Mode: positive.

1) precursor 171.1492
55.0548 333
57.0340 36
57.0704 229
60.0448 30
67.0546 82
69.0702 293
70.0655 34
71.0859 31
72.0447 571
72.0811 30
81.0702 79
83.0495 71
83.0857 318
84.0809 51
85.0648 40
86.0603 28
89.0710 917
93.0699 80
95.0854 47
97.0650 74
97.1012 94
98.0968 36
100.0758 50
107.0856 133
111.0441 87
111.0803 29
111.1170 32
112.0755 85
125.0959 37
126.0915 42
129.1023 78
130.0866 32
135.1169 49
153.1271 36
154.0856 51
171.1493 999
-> Ion C9H19N2O+, likely [M+H]+ of C9H18N2O; structure open. Confidence 0.92. Eluted at 5 s.
Fragment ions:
m/z 55.0548 C4H7+ loss of C5H12N2O
m/z 57.0704 C4H9+ loss of C5H10N2O
m/z 67.0546 C5H7+ loss of C4H12N2O
m/z 69.0702 C5H9+ loss of C4H10N2O
m/z 72.0447 C3H6NO+ loss of C6H13N
m/z 81.0702 C6H9+ loss of C3H10N2O
m/z 83.0495 C5H7O+ loss of C4H12N2
m/z 83.0857 C6H11+ loss of C3H8N2O
m/z 84.0809 C5H10N+ loss of C4H9NO
m/z 85.0648 C5H9O+ loss of C4H10N2
m/z 89.0710 C3H9N2O+ loss of C6H10
m/z 93.0699 C7H9+ loss of C2H10N2O
m/z 95.0854 C7H11+ loss of C2H8N2O
m/z 97.0650 C6H9O+ loss of C3H10N2
m/z 97.1012 C7H13+ loss of C2H6N2O
m/z 100.0758 C5H10NO+ loss of C4H9N
m/z 107.0856 C8H11+ loss of CH8N2O
m/z 112.0755 C6H10NO+ loss of C3H9N
m/z 125.0959 C8H13O+ loss of CH6N2
m/z 126.0915 C7H12NO+ loss of C2H7N
m/z 129.1023 C6H13N2O+ loss of C3H6
m/z 171.1493 precursor
Candidates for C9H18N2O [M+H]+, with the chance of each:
3-Cyclohexyl-1,1-dimethylurea, CN(C)C(=O)NC1CCCCC1 20%
other 80%

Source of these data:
MS platform: Q Exactive
Study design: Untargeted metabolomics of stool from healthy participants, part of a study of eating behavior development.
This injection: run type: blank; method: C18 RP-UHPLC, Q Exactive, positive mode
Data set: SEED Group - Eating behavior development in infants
